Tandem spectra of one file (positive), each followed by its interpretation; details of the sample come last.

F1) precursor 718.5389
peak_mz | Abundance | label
284.0663 | 5 | 
576.5083 | 31 | 
577.5201 | 100 | C37H69O4+
Result: PE 34:1, C39H76NO8P, [M+H]+; phosphatidylethanolamine by its class-specific fragments. Sum composition; the individual chains are not resolved. tR 1791 s.

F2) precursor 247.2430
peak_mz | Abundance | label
81.0704 | 12 | C6H9+
89.8823 | 6 | 
93.0702 | 13 | C7H9+
95.0861 | 19 | C7H11+
107.0862 | 22 | C8H11+
109.1018 | 13 | C8H13+
121.1019 | 42 | C9H13+
123.1175 | 9 | C9H15+
135.1175 | 91 | C10H15+
137.1327 | 6 | C10H17+
149.1331 | 100 | C11H17+ (C7H14 lost)
151.1491 | 10 | C11H19+ (C7H12 lost)
163.1488 | 81 | C12H19+ (C6H12 lost)
165.1646 | 11 | C12H21+ (C6H10 lost)
177.1646 | 58 | C13H21+ (C5H10 lost)
191.1802 | 46 | C14H23+ (C4H8 lost)
202.2352 | 8 | 
205.1961 | 12 | C15H25+ (C3H6 lost)
Result: Ion formula C18H31+; adduct and structure open. Possibly formed in the source. tR 1802 s.

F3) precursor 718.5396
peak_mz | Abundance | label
284.0666 | 5 | 
577.5200 | 100 | C37H69O4+
578.5236 | 40 | 
Result: PE 34:1, C39H76NO8P, [M+H]+; phosphatidylethanolamine by its class-specific fragments. tR 1758 s.

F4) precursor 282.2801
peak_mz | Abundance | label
95.0861 | 7 | C7H11+
121.1019 | 4 | C9H13+
133.0655 | 12 | 
135.1175 | 9 | C10H15+
149.1331 | 14 | C11H17+
163.1490 | 11 | 
175.0762 | 15 | 
177.1644 | 11 | 
191.1804 | 6 | 
247.2430 | 100 | C18H31+ (H2O + NH3 lost)
Result: Ion formula C18H36NO+; adduct and structure open. Likely class: Fatty Acyls. tR 1794 s.

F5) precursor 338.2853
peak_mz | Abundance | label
106.0657 | 6 | C7H8N+
134.0970 | 100 | C9H12N+
135.1004 | 9 | 
226.1599 | 5 | C16H20N+
252.1756 | 5 | C18H22N+ (C6H14 lost)
266.1914 | 24 | C19H24N+ (C5H12 lost)
267.1993 | 30 | C19H25N+•
268.2024 | 5 | 
282.2227 | 8 | C20H28N+ (C4H8 lost)
338.2853 | 22 | precursor
Result: Ion formula C24H36N+; adduct and structure open. tR 2043 s.

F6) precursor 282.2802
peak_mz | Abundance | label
95.0860 | 7 | C7H11+
109.1018 | 4 | C8H13+
121.1019 | 5 | C9H13+
135.1175 | 9 | C10H15+
149.1331 | 15 | C11H17+
151.1489 | 4 | C11H19+
163.1488 | 11 | 
177.1645 | 9 | 
191.1803 | 6 | 
247.2430 | 100 | C18H31+ (H2O + NH3 lost)
Result: Ion formula C18H36NO+; adduct and structure open. Likely class: Fatty Acyls. tR 1797 s.

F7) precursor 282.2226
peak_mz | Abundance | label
133.0654 | 4 | 
134.0971 | 63 | C9H12N+
135.1005 | 4 | 
148.1127 | 5 | C10H14N+
149.1205 | 4 | 
149.1333 | 7 | C11H17+
163.1491 | 5 | C12H19+
170.0971 | 50 | C12H12N+
171.1004 | 5 | 
175.0763 | 5 | 
177.1643 | 4 | C13H21+
210.1284 | 11 | C15H16N+ (C5H12 lost)
226.1598 | 100 | C16H20N+ (C4H8 lost)
227.1633 | 11 | 
247.2430 | 46 | 
282.2225 | 75 | precursor
Result: Ion C20H28N+, likely [M+H]+ of C20H27N; structure open. tR 1816 s.
Chance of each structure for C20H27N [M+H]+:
  DBDPA, CC(C)(C)c1ccc(Nc2ccc(C(C)(C)C)cc2)cc1 29%
  not listed 71%

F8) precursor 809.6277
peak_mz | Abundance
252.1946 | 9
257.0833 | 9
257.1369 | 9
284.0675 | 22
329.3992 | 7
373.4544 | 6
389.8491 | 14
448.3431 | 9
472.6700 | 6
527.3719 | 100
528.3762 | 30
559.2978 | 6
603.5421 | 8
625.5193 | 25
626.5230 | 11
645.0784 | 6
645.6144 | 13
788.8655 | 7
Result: Unknown. tR 2008 s.

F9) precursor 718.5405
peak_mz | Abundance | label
284.0671 | 5 | 
577.5199 | 100 | C37H69O4+
578.5240 | 39 | 
Result: Level 3: PE 34:1 | C39H76NO8P | [M+H]+. tR 1763 s.

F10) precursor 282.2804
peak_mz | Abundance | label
89.8831 | 4 | 
95.0860 | 5 | C7H11+
133.0655 | 42 | 
135.1175 | 8 | C10H15+
149.1331 | 14 | C11H17+
163.1488 | 10 | 
175.0761 | 47 | 
177.1647 | 10 | 
191.1803 | 6 | 
202.2369 | 9 | 
247.2430 | 100 | C18H31+ (H2O + NH3 lost)
252.1661 | 4 | 
Result: Ion formula C18H36NO+; adduct and structure open. tR 1791 s.

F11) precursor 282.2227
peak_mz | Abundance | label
134.0971 | 59 | C9H12N+
135.1005 | 4 | 
148.1126 | 5 | C10H14N+
149.1206 | 5 | 
170.0972 | 50 | C12H12N+
171.1006 | 5 | 
210.1289 | 6 | C15H16N+ (C5H12 lost)
226.1598 | 100 | C16H20N+ (C4H8 lost)
227.1632 | 13 | 
247.2429 | 26 | 
282.2226 | 74 | precursor
Result: Ion C20H28N+, likely [M+H]+ of C20H27N; structure open. Likely class: Benzene and substituted derivatives. tR 1814 s.
Chance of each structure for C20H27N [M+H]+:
  DBDPA, CC(C)(C)c1ccc(Nc2ccc(C(C)(C)C)cc2)cc1 29%
  not listed 71%

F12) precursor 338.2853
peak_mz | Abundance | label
106.0657 | 6 | C7H8N+
134.0970 | 100 | C9H12N+
135.1004 | 7 | 
226.1599 | 5 | C16H20N+
266.1913 | 27 | C19H24N+ (C5H12 lost)
267.1993 | 27 | C19H25N+•
268.2023 | 6 | 
282.2224 | 7 | C20H28N+ (C4H8 lost)
338.2853 | 19 | precursor
Result: Ion formula C24H36N+; adduct and structure open. Likely class: Benzene and substituted derivatives. tR 2041 s.

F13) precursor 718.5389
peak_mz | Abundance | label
202.2330 | 5 | 
284.0666 | 6 | 
389.8275 | 4 | 
576.5082 | 49 | 
577.5199 | 100 | C37H69O4+
645.4461 | 4 | 
Result: phosphatidylethanolamine; PE 34:1; C39H76NO8P; [M+H]+. Sum composition; the individual chains are not resolved. tR 1836 s.

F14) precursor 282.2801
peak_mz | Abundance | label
95.0861 | 6 | C7H11+
109.1018 | 6 | C8H13+
121.1019 | 5 | C9H13+
135.1175 | 10 | C10H15+
149.1331 | 14 | C11H17+
163.1488 | 12 | 
177.1646 | 11 | 
191.1802 | 7 | 
247.2430 | 100 | C18H31+ (H2O + NH3 lost)
248.2462 | 20 | 
Result: Ion formula C18H36NO+; adduct and structure open. Likely class: Fatty Acyls. tR 1795 s.

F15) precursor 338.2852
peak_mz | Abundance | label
106.0657 | 5 | C7H8N+
134.0970 | 100 | C9H12N+
135.1004 | 9 | 
226.1598 | 5 | C16H20N+
252.1749 | 4 | C18H22N+ (C6H14 lost)
266.1913 | 21 | C19H24N+ (C5H12 lost)
267.1992 | 40 | C19H25N+•
268.2025 | 8 | 
282.2225 | 6 | C20H28N+ (C4H8 lost)
338.2851 | 16 | precursor
Result: Ion formula C24H36N+; adduct and structure open. Likely class: Benzene and substituted derivatives. tR 2049 s.

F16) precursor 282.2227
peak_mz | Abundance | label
134.0970 | 63 | C9H12N+
148.1129 | 5 | C10H14N+
149.1205 | 5 | 
149.1332 | 4 | C11H17+
170.0971 | 50 | C12H12N+
171.1004 | 4 | 
175.0762 | 6 | 
210.1281 | 5 | C15H16N+ (C5H12 lost)
226.1598 | 100 | C16H20N+ (C4H8 lost)
227.1633 | 10 | 
247.2430 | 36 | 
282.2225 | 78 | precursor
Result: Ion C20H28N+, likely [M+H]+ of C20H27N; structure open. Likely class: Benzene and substituted derivatives. tR 1812 s.
Chance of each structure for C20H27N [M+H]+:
  DBDPA, CC(C)(C)c1ccc(Nc2ccc(C(C)(C)C)cc2)cc1 29%
  not listed 71%

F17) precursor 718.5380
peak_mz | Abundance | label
284.0668 | 7 | 
389.8238 | 6 | 
448.2757 | 4 | 
576.5079 | 41 | 
577.5199 | 100 | C37H69O4+
645.5146 | 5 | 
Result: [M+H]+ of PE 34:1, C39H76NO8P (rule-based lipid annotation). Only the total of carbons and double bonds is known. tR 1824 s.

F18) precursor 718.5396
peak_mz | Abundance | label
284.0674 | 5 | 
577.5200 | 100 | C37H69O4+
578.5239 | 36 | 
Result: Fragments are those of a phosphatidylethanolamine. Mass fits PE 34:1, C39H76NO8P, as [M+H]+. Only the total of carbons and double bonds is known. tR 1761 s.

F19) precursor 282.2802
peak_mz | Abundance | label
95.0861 | 6 | C7H11+
109.1018 | 4 | C8H13+
121.1019 | 4 | C9H13+
135.1175 | 11 | C10H15+
149.1332 | 15 | C11H17+
151.1488 | 4 | C11H19+
163.1488 | 12 | 
177.1645 | 10 | 
191.1803 | 7 | 
247.2430 | 100 | C18H31+ (H2O + NH3 lost)
248.2462 | 12 | 
Result: Ion formula C18H36NO+; adduct and structure open. tR 1801 s.

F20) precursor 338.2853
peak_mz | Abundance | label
106.0657 | 6 | C7H8N+
134.0970 | 100 | C9H12N+
135.1004 | 7 | 
226.1598 | 6 | C16H20N+
252.1756 | 5 | C18H22N+ (C6H14 lost)
266.1913 | 27 | C19H24N+ (C5H12 lost)
267.1991 | 34 | C19H25N+•
268.2024 | 5 | 
282.2226 | 7 | C20H28N+ (C4H8 lost)
338.2852 | 23 | precursor
Result: Ion formula C24H36N+; adduct and structure open. Likely class: Benzene and substituted derivatives. tR 2045 s.

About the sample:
Organism or sample type: Pseudonocardia
Preparation in this study: Bacterial isolates cultured, extracted, and analysed by LC-MS on a Thermo Exactive mass spectrometer with Dionex UltiMate 3000 U-HPLC.
Study design: Actinobacteria isolated from ancient polar environments were cultured and their extracts profiled by LC-MS to assess specialized metabolite potential. Each isolate has two runs, and the study compares metabolite profiles across isolates and taxa.
Strain: KRD181
Study: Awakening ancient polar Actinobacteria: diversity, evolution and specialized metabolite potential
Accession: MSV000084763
